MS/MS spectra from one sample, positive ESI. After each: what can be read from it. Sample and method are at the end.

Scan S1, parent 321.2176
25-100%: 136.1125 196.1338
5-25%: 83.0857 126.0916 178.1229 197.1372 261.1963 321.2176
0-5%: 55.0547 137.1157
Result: Best ion formula, uncertain: C18H29N2O3+. Retention 229 s.
Peak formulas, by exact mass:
  55.0547 C4H7+
  83.0857 C6H11+
  126.0916 C7H12NO+
  136.1125 C9H14N+
  178.1229 C11H16NO+
  196.1338 C11H18NO2+
  261.1963 C16H25N2O+
  321.2176 precursor

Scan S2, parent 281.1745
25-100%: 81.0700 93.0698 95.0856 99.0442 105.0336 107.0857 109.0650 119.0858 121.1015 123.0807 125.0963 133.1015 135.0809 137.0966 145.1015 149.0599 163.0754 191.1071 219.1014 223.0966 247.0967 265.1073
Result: Composition C16H25O4+; not identified further. Retention 233 s.
Peak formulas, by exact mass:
  81.0700 C6H9+
  93.0698 C7H9+
  95.0856 C7H11+
  99.0442 C5H7O2+
  105.0336 C7H5O+
  107.0857 C8H11+
  109.0650 C7H9O+
  119.0858 C9H11+
  121.1015 C9H13+
  123.0807 C8H11O+
  125.0963 C8H13O+
  133.1015 C10H13+
  135.0809 C9H11O+
  137.0966 C9H13O+
  145.1015 C11H13+
  149.0599 C9H9O2+
  163.0754 C10H11O2+
  191.1071 C12H15O2+
  219.1014 C13H15O3+
  223.0966 C12H15O4+

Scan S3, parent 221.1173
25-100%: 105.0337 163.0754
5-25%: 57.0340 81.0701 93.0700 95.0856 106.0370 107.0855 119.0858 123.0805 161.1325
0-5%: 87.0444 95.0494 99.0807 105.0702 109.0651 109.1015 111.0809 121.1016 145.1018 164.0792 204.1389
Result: Composition C13H17O3+; not identified further. Retention 233 s.
Peak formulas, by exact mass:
  57.0340 C3H5O+
  81.0701 C6H9+
  93.0700 C7H9+
  95.0494 C6H7O+
  95.0856 C7H11+
  105.0337 C7H5O+
  105.0702 C8H9+
  107.0855 C8H11+
  109.1015 C8H13+
  119.0858 C9H11+
  121.1016 C9H13+
  123.0805 C8H11O+
  145.1018 C11H13+
  163.0754 C10H11O2+

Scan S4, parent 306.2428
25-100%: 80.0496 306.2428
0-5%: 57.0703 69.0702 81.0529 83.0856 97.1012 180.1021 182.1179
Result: Composition C19H32NO2+; not identified further. Retention 230 s.
Peak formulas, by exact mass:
  69.0702 C5H9+
  80.0496 C5H6N+
  83.0856 C6H11+
  182.1179 C10H16NO2+
  306.2428 precursor

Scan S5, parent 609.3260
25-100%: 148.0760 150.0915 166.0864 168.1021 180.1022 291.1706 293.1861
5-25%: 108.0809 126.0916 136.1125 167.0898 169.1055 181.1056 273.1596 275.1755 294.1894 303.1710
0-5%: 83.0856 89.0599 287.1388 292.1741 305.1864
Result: Composition C33H45N4O7+; not identified further. Likely class: Tetrapyrroles and derivatives. Retention 233 s.
Peak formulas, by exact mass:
  108.0809 C7H10N+
  126.0916 C7H12NO+
  136.1125 C9H14N+
  148.0760 C9H10NO+
  150.0915 C9H12NO+
  166.0864 C9H12NO2+
  168.1021 C9H14NO2+
  180.1022 C10H14NO2+
  273.1596 C16H21N2O2+
  275.1755 C16H23N2O2+
  291.1706 C16H23N2O3+
  293.1861 C16H25N2O3+
  303.1710 C17H23N2O3+
  305.1864 C17H25N2O3+

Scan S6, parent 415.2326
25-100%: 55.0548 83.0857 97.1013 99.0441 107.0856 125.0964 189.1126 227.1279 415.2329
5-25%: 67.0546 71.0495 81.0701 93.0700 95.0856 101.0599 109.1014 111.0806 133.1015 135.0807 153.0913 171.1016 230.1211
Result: Composition C21H35O8+; not identified further. Retention 240 s.
Peak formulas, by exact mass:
  55.0548 C4H7+
  67.0546 C5H7+
  71.0495 C4H7O+
  81.0701 C6H9+
  83.0857 C6H11+
  93.0700 C7H9+
  95.0856 C7H11+
  97.1013 C7H13+
  99.0441 C5H7O2+
  101.0599 C5H9O2+
  107.0856 C8H11+
  109.1014 C8H13+
  111.0806 C7H11O+
  125.0964 C8H13O+
  133.1015 C10H13+
  135.0807 C9H11O+
  153.0913 C9H13O2+
  171.1016 C9H15O3+
  189.1126 C9H17O4+
  227.1279 C12H19O4+
  415.2329 precursor

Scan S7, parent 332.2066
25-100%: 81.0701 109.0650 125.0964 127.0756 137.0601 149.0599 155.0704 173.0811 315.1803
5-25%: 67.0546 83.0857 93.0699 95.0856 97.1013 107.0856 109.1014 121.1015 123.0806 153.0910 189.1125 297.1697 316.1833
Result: Composition C16H30NO6+; not identified further. Retention 237 s.
Peak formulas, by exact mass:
  67.0546 C5H7+
  81.0701 C6H9+
  83.0857 C6H11+
  93.0699 C7H9+
  95.0856 C7H11+
  97.1013 C7H13+
  107.0856 C8H11+
  109.0650 C7H9O+
  109.1014 C8H13+
  121.1015 C9H13+
  123.0806 C8H11O+
  125.0964 C8H13O+
  127.0756 C7H11O2+
  137.0601 C8H9O2+
  149.0599 C9H9O2+
  153.0910 C9H13O2+
  155.0704 C8H11O3+
  173.0811 C8H13O4+
  189.1125 C9H17O4+
  297.1697 C16H25O5+
  315.1803 C16H27O6+

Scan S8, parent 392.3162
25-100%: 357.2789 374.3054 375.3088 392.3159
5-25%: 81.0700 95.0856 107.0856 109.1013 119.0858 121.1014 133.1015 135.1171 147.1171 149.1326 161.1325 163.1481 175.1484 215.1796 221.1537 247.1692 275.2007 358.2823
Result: Composition C24H42NO3+; not identified further. Likely class: Steroids and steroid derivatives. Retention 236 s.
Peak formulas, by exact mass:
  81.0700 C6H9+
  95.0856 C7H11+
  107.0856 C8H11+
  109.1013 C8H13+
  119.0858 C9H11+
  121.1014 C9H13+
  133.1015 C10H13+
  135.1171 C10H15+
  147.1171 C11H15+
  149.1326 C11H17+
  161.1325 C12H17+
  163.1481 C12H19+
  175.1484 C13H19+
  215.1796 C16H23+
  221.1537 C14H21O2+
  247.1692 C16H23O2+
  275.2007 C18H27O2+
  357.2789 C24H37O2+
  374.3054 C24H40NO2+
  392.3159 precursor

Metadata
Species: Homo sapiens
Mass spectrometer: Q Exactive
Study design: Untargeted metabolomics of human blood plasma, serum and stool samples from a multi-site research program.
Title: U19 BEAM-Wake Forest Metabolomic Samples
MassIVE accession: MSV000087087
